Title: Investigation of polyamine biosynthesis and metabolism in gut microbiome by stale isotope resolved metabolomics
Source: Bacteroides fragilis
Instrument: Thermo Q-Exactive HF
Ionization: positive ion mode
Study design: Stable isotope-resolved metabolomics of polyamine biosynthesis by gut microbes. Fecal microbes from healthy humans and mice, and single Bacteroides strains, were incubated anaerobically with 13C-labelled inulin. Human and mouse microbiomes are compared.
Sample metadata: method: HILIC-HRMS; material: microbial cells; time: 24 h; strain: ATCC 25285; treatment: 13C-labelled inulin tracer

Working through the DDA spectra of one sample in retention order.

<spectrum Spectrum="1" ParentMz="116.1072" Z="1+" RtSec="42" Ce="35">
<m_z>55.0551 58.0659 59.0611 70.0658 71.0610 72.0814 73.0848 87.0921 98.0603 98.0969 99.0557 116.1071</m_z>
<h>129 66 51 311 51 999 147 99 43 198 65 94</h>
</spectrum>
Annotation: Composition C6H14NO+; not identified further.
Fragment ions: 116.1071: C6H14NO+ (precursor); 98.0969: C6H12N+ (H2O lost); 72.0814: C4H10N+ (C2H4O lost); 70.0658: C4H8N+ (C2H6O lost); 58.0659: C3H8N+ (C3H6O lost); 55.0551: C4H7+ (C2H7NO lost)

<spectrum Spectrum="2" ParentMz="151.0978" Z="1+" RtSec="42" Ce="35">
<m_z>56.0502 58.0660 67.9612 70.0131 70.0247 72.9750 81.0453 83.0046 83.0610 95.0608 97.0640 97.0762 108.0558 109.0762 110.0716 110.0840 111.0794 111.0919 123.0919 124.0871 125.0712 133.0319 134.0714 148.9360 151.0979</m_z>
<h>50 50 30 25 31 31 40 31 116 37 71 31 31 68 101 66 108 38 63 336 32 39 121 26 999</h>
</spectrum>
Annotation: Composition C7H11N4+; not identified further.
Fragment ions: 151.0979: C7H11N4+ (precursor); 134.0714: C7H8N3+ (NH3 lost); 124.0871: C6H10N3+ (HCN lost); 111.0919: C6H11N2+ (CN2 lost); 110.0716: C5H8N3+ (C2H3N lost); 109.0762: C6H9N2+ (CH2N2 lost); 108.0558: C5H6N3+ (C2H5N lost); 97.0762: C5H9N2+ (C2H2N2 lost); 95.0608: C5H7N2+ (C2H4N2 lost); 83.0610: C4H7N2+ (C3H4N2 lost); 81.0453: C4H5N2+ (C3H6N2 lost); 58.0660: C3H8N+ (C4H3N3 lost); 56.0502: C3H6N+ (C4H5N3 lost)

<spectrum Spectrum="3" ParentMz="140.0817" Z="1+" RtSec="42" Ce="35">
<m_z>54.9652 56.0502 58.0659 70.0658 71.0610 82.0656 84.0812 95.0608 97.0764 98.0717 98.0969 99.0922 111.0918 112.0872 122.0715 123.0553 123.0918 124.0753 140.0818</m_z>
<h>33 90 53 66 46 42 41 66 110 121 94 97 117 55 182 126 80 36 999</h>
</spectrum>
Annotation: Composition C6H10N3O+; not identified further.
Fragment ions: 140.0818: C6H10N3O+ (precursor); 123.0553: C6H7N2O+ (NH3 lost); 122.0715: C6H8N3+ (H2O lost); 112.0872: C5H10N3+ (CO lost); 98.0717: C4H8N3+ (C2H2O lost); 97.0764: C5H9N2+ (HNCO lost); 95.0608: C5H7N2+ (CH3NO lost); 84.0812: C5H10N+ (CN2O lost); 82.0656: C5H8N+ (CH2N2O lost); 71.0610: C3H7N2+ (C3H3NO lost); 70.0658: C4H8N+ (C2H2N2O lost); 58.0659: C3H8N+ (C3H2N2O lost); 56.0502: C3H6N+ (C3H4N2O lost)
Structure candidates for C6H9N3O [M+H]+, most likely first: histidinal, NC(C=O)Cc1c[nH]cn1 0.09; 2,5,6,7-tetrahydro-1H-[1,2,4]triazolo[4,3-a]pyridin-3-one, O=C1NNC2=CCCCN12 0.06; 1,2,3a,4,5,6-hexahydropyrazolo[3,4-b]pyridin-3-one, O=C1NNC2=NCCCC12 0.04; other 0.81

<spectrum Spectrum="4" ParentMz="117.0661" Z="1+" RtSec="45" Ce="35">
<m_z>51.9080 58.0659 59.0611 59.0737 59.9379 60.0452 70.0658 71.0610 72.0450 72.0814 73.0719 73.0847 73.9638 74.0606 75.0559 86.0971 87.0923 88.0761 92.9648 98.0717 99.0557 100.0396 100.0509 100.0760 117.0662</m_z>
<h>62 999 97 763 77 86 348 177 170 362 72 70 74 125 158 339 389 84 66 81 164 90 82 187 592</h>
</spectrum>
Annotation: Likely formula C4H8N2O2 ([M+H]+, ion C4H9N2O2+).
Fragment ions: 117.0662: C4H9N2O2+ (precursor); 100.0396: C4H6NO2+ (NH3 lost); 99.0557: C4H7N2O+ (H2O lost); 75.0559: C2H7N2O+ (C2H2O lost); 74.0606: C3H8NO+ (HNCO lost); 72.0450: C3H6NO+ (CH3NO lost); 71.0610: C3H7N2+ (CH2O2 lost); 60.0452: C2H6NO+ (C2H3NO lost); 59.0611: C2H7N2+ (C2H2O2 lost); 58.0659: C3H8N+ (CHNO2 lost)

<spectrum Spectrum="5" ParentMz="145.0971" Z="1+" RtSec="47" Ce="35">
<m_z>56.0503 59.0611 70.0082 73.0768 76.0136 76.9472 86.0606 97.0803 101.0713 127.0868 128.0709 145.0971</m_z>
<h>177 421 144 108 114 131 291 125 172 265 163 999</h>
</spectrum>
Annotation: Composition C6H13N2O2+; not identified further.
Fragment ions: 145.0971: C6H13N2O2+ (precursor); 128.0709: C6H10NO2+ (NH3 lost); 127.0868: C6H11N2O+ (H2O lost); 101.0713: C4H9N2O+ (C2H4O lost); 86.0606: C4H8NO+ (C2H5NO lost); 73.0768: C3H9N2+ (C3H4O2 lost); 59.0611: C2H7N2+ (C4H6O2 lost); 56.0503: C3H6N+ (C3H7NO2 lost)

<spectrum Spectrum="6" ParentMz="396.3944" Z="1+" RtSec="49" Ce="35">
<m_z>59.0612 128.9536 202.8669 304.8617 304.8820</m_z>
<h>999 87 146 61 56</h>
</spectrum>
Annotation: Composition C24H50N3O+; not identified further. This ion alone may not settle the call.
Fragment ions: 59.0612: C2H7N2+

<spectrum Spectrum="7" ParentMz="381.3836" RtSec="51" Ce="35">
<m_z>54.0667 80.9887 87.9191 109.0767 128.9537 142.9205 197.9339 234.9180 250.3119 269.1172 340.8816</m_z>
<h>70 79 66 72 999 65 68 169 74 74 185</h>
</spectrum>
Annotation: Unassigned.

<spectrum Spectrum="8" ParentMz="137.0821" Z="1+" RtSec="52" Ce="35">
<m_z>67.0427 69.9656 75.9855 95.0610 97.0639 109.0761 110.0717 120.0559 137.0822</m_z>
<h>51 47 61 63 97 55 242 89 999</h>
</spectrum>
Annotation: Likely formula C6H8N4 ([M+H]+, ion C6H9N4+).
Fragment ions: 137.0822: C6H9N4+ (precursor); 120.0559: C6H6N3+ (NH3 lost); 110.0717: C5H8N3+ (HCN lost); 95.0610: C5H7N2+ (CH2N2 lost)

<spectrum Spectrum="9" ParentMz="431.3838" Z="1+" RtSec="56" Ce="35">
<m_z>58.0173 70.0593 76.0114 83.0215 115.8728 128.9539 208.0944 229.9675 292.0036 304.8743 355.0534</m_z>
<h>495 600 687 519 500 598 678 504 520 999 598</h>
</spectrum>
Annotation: Not annotated.

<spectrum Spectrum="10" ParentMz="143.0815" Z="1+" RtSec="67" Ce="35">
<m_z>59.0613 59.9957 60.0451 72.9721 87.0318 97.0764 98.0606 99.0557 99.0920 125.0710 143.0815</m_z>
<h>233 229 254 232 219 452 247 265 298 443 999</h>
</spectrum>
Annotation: Likely formula C6H10N2O2 ([M+H]+, ion C6H11N2O2+).
Fragment ions: 143.0815: C6H11N2O2+ (precursor); 125.0710: C6H9N2O+ (H2O lost); 99.0920: C5H11N2+ (CO2 lost); 99.0557: C4H7N2O+ (C2H4O lost); 98.0606: C5H8NO+ (CH3NO lost); 97.0764: C5H9N2+ (CH2O2 lost); 60.0451: C2H6NO+ (C4H5NO lost); 59.0613: C2H7N2+ (C4H4O2 lost)

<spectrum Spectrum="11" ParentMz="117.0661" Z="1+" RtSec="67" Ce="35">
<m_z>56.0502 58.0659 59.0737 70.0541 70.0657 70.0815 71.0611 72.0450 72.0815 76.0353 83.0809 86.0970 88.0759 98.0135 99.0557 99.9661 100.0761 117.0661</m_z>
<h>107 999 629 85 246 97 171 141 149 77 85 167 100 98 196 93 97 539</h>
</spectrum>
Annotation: Likely formula C4H8N2O2 ([M+H]+, ion C4H9N2O2+).
Fragment ions: 117.0661: C4H9N2O2+ (precursor); 99.0557: C4H7N2O+ (H2O lost); 72.0450: C3H6NO+ (CH3NO lost); 71.0611: C3H7N2+ (CH2O2 lost); 58.0659: C3H8N+ (CHNO2 lost); 56.0502: C3H6N+ (CH3NO2 lost)

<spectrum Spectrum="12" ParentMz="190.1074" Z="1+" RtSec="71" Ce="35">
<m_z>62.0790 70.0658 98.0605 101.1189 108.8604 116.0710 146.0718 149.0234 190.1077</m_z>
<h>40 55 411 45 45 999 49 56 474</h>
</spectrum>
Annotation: Composition C8H16NO4+; not identified further. Class: Carboxylic acids and derivatives.
Fragment ions: 190.1077: C8H16NO4+ (precursor); 116.0710: C5H10NO2+ (C3H6O2 lost); 98.0605: C5H8NO+ (C3H8O3 lost); 70.0658: C4H8N+ (C4H8O4 lost)

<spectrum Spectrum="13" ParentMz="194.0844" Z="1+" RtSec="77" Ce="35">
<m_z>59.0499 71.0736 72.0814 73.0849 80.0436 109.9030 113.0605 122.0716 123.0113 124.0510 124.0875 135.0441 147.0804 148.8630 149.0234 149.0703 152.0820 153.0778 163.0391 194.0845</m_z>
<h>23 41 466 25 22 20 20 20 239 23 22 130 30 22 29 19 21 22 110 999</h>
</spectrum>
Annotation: Composition C7H16NO3S+; not identified further. This ion alone may not settle the call.
Fragment ions: 194.0845: C7H16NO3S+ (precursor); 123.0113: C3H7O3S+ (C4H9N lost); 113.0605: C6H9O2+ (CH7NOS lost); 72.0814: C4H10N+ (C3H6O3S lost); 59.0499: C3H7O+ (C4H9NO2S lost)

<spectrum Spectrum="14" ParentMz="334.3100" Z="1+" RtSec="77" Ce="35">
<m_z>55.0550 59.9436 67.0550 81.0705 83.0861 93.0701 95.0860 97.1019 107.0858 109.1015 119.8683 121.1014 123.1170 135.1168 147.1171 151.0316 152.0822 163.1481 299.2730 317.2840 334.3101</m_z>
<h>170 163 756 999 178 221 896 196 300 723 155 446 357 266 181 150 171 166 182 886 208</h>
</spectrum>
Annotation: Composition C22H40NO+; not identified further.
Fragment ions: 334.3101: C22H40NO+ (precursor); 317.2840: C22H37O+ (NH3 lost); 163.1481: C12H19+ (C10H21NO lost); 147.1171: C11H15+ (C11H25NO lost); 135.1168: C10H15+ (C12H25NO lost); 123.1170: C9H15+; 121.1014: C9H13+; 109.1015: C8H13+; 107.0858: C8H11+; 97.1019: C7H13+; 95.0860: C7H11+; 93.0701: C7H9+; 83.0861: C6H11+; 81.0705: C6H9+; 67.0550: C5H7+; 55.0550: C4H7+

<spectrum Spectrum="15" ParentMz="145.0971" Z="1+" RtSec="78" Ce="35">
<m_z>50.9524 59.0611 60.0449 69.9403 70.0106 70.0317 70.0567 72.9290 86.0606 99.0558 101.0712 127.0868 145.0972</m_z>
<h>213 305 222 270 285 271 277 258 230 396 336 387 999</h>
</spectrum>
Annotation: Composition C6H13N2O2+; not identified further.
Fragment ions: 145.0972: C6H13N2O2+ (precursor); 127.0868: C6H11N2O+ (H2O lost); 101.0712: C4H9N2O+ (C2H4O lost); 99.0558: C4H7N2O+ (C2H6O lost); 86.0606: C4H8NO+ (C2H5NO lost); 60.0449: C2H6NO+ (C4H7NO lost); 59.0611: C2H7N2+ (C4H6O2 lost)

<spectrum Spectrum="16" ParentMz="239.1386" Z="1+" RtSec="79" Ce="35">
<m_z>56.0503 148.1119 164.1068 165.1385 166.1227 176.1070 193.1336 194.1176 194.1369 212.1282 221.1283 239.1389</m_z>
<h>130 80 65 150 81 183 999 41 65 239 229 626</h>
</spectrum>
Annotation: Composition C12H19N2O3+; not identified further. Class: Carboxylic acids and derivatives.
Fragment ions: 239.1389: C12H19N2O3+ (precursor); 221.1283: C12H17N2O2+ (H2O lost); 212.1282: C11H18NO3+ (HCN lost); 194.1176: C11H16NO2+ (CH3NO lost); 193.1336: C11H17N2O+ (CH2O2 lost); 176.1070: C11H14NO+ (CH5NO2 lost); 166.1227: C10H16NO+ (C2H3NO2 lost); 165.1385: C10H17N2+ (C2H2O3 lost); 164.1068: C10H14NO+ (C2H5NO2 lost); 148.1119: C10H14N+ (C2H5NO3 lost); 56.0503: C3H6N+ (C9H13NO3 lost)

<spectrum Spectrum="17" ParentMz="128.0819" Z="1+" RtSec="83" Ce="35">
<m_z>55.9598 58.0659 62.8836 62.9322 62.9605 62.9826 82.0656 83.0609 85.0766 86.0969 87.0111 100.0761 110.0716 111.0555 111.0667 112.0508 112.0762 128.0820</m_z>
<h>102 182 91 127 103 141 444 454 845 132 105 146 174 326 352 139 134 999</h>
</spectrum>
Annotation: Composition C5H10N3O+; not identified further.
Fragment ions: 128.0820: C5H10N3O+ (precursor); 112.0508: C4H6N3O+ (CH4 lost); 111.0555: C5H7N2O+ (NH3 lost); 110.0716: C5H8N3+ (H2O lost); 85.0766: C4H9N2+ (HNCO lost); 83.0609: C4H7N2+ (CH3NO lost); 58.0659: C3H8N+ (C2H2N2O lost)

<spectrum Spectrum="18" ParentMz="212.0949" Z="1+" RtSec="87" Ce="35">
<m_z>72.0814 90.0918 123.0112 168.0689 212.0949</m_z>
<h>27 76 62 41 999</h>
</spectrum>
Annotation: Composition C7H18NO4S+; not identified further. Class: Organic sulfonic acids and derivatives.
Fragment ions: 212.0949: C7H18NO4S+ (precursor); 168.0689: C5H14NO3S+ (C2H4O lost); 123.0112: C3H7O3S+ (C4H11NO lost); 90.0918: C4H12NO+ (C3H6O3S lost); 72.0814: C4H10N+ (C3H8O4S lost)
Structure candidates for C7H17NO4S [M+H]+, most likely first: C[N+](C)(CCO)CCCS(=O)(=O)[O-] 0.30; other 0.70
